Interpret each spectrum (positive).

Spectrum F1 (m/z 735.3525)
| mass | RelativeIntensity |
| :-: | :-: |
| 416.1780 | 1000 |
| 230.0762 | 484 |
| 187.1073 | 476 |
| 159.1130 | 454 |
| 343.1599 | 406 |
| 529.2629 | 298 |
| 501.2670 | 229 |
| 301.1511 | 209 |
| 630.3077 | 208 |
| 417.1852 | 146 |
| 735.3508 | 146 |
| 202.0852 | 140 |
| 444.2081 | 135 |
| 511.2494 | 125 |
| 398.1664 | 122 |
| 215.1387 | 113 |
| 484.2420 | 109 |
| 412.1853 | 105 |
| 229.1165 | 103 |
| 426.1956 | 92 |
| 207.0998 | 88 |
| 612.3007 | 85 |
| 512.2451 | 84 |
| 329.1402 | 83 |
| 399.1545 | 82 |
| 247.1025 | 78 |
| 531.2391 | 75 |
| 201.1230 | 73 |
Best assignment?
No annotation. tR 2.4 min.

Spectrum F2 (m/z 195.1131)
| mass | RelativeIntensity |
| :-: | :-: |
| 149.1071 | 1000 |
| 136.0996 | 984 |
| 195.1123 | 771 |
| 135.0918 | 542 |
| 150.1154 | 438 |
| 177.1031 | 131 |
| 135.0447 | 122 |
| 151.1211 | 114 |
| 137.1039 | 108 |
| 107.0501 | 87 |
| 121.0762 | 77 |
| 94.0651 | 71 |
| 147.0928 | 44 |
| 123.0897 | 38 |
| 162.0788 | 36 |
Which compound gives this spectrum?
Ion C10H15N2O2+, likely [M+H]+ of C10H14N2O2; structure open. Class: Diazines. tR 2.5 min.

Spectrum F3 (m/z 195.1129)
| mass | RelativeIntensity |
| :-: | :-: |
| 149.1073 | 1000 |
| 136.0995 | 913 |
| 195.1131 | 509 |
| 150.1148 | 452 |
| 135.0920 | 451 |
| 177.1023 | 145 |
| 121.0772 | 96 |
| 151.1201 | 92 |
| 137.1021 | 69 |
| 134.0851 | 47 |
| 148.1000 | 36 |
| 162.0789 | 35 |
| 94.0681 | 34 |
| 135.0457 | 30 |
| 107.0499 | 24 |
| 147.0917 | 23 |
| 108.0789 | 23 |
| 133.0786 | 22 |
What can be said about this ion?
Ion C10H15N2O2+, likely [M+H]+ of C10H14N2O2; structure open. Class: Diazines. tR 2.5 min.

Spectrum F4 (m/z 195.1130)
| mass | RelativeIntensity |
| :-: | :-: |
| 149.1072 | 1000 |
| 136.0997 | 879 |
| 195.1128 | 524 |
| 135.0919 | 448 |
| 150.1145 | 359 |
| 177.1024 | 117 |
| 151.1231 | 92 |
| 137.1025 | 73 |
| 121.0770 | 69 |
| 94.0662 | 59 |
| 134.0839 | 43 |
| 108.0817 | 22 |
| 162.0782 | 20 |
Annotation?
Ion C10H15N2O2+, likely [M+H]+ of C10H14N2O2; structure open. Class: Diazines. tR 2.5 min.

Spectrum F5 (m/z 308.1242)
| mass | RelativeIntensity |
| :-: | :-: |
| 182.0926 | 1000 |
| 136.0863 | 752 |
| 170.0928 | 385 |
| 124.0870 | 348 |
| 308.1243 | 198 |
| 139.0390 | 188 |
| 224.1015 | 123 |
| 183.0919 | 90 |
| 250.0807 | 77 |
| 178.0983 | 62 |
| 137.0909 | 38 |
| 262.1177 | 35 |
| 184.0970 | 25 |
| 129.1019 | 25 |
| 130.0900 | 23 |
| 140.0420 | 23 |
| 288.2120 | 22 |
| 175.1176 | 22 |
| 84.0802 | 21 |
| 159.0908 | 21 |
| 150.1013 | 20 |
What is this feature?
Ion C14H18N3O5+, likely [M+H]+ of C14H17N3O5; structure open. tR 2.5 min.

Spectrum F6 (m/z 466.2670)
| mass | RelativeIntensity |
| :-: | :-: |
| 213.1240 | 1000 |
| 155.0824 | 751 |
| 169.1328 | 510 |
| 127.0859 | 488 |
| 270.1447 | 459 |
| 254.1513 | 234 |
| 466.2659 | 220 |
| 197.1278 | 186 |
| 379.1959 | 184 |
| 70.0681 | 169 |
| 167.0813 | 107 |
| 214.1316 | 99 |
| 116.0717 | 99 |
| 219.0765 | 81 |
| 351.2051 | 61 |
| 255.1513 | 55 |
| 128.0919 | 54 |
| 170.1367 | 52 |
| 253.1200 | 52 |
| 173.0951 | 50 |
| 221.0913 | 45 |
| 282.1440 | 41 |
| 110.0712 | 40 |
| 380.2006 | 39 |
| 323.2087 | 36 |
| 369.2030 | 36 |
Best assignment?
Ion C22H36N5O6+, likely [M+H]+ of C22H35N5O6; structure open. Class: Polypeptides. tR 2.5 min.
Chance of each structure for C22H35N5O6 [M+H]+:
- CC(C)C(NC(=O)C1CCCN1)C(=O)NCC(=O)N1CCCC1C(=O)N1CCCC1C(=O)O (in silico) 0.17
- CC(C)C(N)C(=O)N1CCCC1C(=O)NCC(=O)N1CCCC1C(=O)N1CCCC1C(=O)O (in silico) 0.05
- something else 0.78

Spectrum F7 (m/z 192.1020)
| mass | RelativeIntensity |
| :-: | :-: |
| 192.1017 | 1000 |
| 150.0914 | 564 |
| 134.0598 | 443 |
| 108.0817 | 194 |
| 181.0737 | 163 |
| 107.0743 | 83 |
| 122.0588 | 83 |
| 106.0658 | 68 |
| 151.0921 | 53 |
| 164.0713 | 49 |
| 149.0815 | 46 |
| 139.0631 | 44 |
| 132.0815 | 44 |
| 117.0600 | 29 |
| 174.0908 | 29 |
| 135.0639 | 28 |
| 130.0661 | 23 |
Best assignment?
Composition C11H14NO2+; not identified further. Class: Pyridines and derivatives. tR 2.6 min.

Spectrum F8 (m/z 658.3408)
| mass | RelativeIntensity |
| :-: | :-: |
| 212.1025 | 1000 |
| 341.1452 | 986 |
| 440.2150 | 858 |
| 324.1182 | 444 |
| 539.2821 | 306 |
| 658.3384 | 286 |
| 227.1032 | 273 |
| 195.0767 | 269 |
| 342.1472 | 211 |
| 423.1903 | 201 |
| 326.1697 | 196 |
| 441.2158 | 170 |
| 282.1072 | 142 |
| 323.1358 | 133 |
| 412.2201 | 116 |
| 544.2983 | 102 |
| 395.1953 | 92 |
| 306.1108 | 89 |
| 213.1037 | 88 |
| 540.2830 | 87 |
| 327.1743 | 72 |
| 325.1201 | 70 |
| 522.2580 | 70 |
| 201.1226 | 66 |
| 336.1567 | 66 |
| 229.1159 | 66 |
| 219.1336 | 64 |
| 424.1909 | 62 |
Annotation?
Ion C28H48N7O11+, likely [M+H]+ of C28H47N7O11; structure open. Class: Carboxylic acids and derivatives. tR 2.7 min.
Chance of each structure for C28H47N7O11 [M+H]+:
- CC(C)C(NC(=O)C(CCC(=O)O)NC(=O)C1CCCN1C(=O)C(N)CC(N)=O)C(=O)NC(C(=O)NC(C(=O)O)C(C)O)C(C)C (in silico) 0.19
- something else 0.81

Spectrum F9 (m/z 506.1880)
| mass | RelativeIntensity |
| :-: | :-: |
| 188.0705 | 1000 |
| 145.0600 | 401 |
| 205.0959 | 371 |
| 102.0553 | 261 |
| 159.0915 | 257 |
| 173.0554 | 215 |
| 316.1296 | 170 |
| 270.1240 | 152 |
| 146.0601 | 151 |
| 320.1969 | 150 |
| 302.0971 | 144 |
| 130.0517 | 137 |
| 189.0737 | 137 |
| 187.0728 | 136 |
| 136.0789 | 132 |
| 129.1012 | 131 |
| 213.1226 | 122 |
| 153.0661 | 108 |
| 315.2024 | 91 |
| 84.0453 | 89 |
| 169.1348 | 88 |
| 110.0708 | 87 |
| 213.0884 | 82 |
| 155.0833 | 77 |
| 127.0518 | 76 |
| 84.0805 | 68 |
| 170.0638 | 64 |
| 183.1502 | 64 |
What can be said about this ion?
Ion C22H28N5O9+, likely [M+H]+ of C22H27N5O9; structure open. Class: Polypeptides. tR 2.7 min.
Chance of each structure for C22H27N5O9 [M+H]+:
- NC(CC(=O)O)C(=O)NCC(=O)NC(CCC(=O)O)C(=O)NC(Cc1c[nH]c2ccccc12)C(=O)O (in silico) 0.21
- something else 0.79

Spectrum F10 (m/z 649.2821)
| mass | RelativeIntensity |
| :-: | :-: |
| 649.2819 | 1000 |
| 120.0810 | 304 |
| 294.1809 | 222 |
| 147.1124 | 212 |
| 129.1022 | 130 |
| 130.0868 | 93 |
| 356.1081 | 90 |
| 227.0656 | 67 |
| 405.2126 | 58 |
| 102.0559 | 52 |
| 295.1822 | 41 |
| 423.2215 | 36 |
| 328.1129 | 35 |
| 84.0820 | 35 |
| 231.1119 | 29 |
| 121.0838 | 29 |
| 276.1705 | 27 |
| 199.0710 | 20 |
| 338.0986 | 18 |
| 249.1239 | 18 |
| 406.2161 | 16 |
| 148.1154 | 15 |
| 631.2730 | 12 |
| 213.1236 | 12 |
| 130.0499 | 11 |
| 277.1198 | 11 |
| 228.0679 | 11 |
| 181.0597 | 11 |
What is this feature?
Ion C29H41N6O11+, likely [M+H]+ of C29H40N6O11; structure open. tR 2.7 min.
Chance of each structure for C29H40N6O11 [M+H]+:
- NCCCCC(NC(=O)C(Cc1ccccc1)NC(=O)C(CCC(=O)O)NC(=O)C(CC(=O)O)NC(=O)C1CCC(=O)N1)C(=O)O (in silico) 0.22
- something else 0.78

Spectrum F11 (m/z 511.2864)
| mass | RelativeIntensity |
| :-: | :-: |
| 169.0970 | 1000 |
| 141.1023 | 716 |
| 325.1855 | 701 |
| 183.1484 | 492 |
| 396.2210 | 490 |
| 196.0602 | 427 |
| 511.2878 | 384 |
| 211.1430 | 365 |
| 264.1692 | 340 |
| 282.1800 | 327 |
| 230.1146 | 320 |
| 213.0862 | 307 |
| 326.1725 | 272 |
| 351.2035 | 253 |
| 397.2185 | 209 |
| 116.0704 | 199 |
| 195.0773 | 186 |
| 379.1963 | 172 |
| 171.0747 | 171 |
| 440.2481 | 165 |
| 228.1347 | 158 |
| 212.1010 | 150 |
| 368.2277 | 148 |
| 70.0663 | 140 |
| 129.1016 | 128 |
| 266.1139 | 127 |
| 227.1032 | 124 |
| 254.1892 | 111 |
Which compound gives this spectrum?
Ion C23H39N6O7+, likely [M+H]+ of C23H38N6O7; structure open. tR 2.8 min.
Chance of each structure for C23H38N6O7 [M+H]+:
- CC(C)CC(NC(=O)C1CCCN1C(=O)C(C)N)C(=O)NC(CC(N)=O)C(=O)N1CCCC1C(=O)O (in silico) 0.17
- something else 0.83

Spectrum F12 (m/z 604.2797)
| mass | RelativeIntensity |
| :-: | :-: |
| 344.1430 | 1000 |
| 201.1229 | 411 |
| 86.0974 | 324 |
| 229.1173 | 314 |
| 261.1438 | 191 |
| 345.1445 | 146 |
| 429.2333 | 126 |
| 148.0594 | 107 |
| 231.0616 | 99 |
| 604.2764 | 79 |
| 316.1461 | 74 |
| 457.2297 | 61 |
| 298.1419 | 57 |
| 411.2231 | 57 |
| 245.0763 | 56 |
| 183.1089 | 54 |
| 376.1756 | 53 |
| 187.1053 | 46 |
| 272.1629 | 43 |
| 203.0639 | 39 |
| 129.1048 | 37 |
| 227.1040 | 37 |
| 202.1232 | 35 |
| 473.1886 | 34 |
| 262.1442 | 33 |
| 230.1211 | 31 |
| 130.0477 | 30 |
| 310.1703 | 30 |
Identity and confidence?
Ion C25H42N5O12+, likely [M+H]+ of C25H41N5O12; structure open. tR 3.0 min.
Chance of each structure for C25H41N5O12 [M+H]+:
- CCC(C)C(N)C(=O)NC(CC(=O)O)C(=O)NC(CC(=O)O)C(=O)NC(C(=O)NC(CCC(=O)O)C(=O)O)C(C)CC (in silico) 0.07
- CCC(C)C(NC(=O)C(CC(=O)O)NC(=O)C(CC(=O)O)NC(=O)C(N)CC(C)C)C(=O)NC(CCC(=O)O)C(=O)O (in silico) 0.05
- something else 0.88

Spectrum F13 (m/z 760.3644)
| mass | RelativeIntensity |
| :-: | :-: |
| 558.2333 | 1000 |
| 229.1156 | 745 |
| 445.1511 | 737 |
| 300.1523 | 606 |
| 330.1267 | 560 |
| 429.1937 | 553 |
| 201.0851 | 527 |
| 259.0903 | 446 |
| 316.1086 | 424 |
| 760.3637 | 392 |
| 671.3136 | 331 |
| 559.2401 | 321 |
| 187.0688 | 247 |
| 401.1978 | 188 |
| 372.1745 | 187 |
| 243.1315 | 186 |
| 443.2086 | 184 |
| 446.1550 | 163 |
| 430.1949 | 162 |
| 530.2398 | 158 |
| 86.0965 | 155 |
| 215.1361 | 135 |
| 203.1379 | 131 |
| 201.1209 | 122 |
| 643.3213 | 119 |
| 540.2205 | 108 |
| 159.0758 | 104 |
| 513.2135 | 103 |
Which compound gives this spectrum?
No confident match or formula. tR 3.5 min.

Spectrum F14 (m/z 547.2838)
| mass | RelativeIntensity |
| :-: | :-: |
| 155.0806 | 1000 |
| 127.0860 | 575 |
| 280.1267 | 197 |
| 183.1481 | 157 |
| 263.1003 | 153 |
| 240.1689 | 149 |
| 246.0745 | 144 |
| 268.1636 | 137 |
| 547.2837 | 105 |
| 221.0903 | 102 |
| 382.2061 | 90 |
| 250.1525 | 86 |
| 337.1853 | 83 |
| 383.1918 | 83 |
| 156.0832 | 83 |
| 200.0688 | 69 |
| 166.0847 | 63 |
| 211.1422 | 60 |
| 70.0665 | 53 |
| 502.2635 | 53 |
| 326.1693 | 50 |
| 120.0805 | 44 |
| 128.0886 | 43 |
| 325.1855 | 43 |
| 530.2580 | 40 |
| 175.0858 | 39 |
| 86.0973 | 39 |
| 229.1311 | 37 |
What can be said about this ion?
Ion C21H39N8O9+; neutral C21H38N8O9, RDBE 7; structure open. tR 3.8 min.

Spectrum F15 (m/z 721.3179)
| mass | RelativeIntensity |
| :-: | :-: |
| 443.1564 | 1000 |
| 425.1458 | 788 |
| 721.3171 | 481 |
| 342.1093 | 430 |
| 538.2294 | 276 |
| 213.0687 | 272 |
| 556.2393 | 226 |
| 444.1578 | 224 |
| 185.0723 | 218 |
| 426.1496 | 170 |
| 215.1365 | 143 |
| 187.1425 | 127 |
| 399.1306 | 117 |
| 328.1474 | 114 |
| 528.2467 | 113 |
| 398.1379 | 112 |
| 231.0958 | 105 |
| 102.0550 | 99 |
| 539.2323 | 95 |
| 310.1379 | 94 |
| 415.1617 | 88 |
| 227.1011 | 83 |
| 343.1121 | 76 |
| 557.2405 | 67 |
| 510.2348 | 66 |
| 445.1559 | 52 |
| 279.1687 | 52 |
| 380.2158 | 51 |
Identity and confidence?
Level 4: C35H39F3N10O4 | [M+H]+. tR 4.2 min.

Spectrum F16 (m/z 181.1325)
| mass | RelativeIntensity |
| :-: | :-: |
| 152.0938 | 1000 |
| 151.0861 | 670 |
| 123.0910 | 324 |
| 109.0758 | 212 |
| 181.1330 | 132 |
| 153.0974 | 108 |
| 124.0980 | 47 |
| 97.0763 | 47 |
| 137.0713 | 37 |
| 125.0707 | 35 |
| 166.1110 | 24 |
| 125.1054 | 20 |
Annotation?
Unknown. tR 4.3 min.

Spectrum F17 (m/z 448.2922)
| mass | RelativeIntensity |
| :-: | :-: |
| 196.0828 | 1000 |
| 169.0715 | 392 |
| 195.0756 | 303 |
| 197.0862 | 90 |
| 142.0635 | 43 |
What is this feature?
Not annotated. tR 6.1 min.

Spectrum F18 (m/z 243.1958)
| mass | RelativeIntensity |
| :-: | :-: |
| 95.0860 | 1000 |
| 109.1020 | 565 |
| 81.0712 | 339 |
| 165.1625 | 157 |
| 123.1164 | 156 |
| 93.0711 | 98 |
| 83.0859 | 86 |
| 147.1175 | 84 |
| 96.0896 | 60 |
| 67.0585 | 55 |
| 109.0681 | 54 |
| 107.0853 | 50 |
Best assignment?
Composition C14H27O3+; not identified further. tR 7.0 min.
Chance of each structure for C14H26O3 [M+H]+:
- [(Z)-12-hydroxydodec-9-enyl] acetate, CC(=O)OCCCCCCCCC=CCCO 0.15
- something else 0.85

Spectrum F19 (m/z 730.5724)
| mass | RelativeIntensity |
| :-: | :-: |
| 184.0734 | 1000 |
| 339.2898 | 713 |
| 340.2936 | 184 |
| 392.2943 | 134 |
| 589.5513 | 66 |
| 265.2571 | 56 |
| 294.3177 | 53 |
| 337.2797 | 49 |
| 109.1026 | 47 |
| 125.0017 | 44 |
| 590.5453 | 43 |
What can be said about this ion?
Composition C41H81NO7P+; not identified further. Class: Glycerophospholipids. tR 7.8 min.

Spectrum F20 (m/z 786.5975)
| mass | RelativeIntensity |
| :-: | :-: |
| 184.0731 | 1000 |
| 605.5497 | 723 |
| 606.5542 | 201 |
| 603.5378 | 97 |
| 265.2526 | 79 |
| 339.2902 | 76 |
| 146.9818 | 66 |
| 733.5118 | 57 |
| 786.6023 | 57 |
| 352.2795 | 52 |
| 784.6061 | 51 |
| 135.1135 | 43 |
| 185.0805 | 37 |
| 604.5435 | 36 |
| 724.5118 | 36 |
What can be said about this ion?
Composition C44H85NO8P+; not identified further. Class: Glycerophospholipids. tR 7.9 min.

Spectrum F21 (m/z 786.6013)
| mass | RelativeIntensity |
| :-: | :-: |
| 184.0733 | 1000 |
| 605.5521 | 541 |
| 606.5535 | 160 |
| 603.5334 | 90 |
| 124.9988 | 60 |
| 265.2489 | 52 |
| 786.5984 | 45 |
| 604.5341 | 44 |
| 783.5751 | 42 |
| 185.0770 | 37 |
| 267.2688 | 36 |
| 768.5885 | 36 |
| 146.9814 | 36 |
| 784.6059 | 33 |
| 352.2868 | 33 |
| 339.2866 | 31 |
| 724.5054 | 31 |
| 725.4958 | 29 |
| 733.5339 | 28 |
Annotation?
Composition C44H85NO8P+; not identified further. Class: Glycerophospholipids. tR 7.9 min.

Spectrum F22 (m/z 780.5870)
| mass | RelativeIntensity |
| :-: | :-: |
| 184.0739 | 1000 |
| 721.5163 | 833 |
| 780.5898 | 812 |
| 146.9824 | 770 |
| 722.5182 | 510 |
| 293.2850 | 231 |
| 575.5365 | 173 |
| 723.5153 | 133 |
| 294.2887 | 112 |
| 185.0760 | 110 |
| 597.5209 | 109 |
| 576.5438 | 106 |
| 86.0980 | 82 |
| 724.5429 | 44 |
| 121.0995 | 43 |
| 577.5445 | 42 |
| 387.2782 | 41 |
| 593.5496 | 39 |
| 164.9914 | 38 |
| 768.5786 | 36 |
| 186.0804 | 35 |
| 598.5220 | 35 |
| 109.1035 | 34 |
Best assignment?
Composition C43H84NNaO7P+; not identified further. Class: Glycerophospholipids. tR 8.1 min.

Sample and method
Source given for the study: food metagenome
Instrument: maXis
Extract: ethanol
Material: food and beverage
Method: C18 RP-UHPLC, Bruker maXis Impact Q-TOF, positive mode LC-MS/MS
Dataset: Global Foodomics dataset 3500
Repository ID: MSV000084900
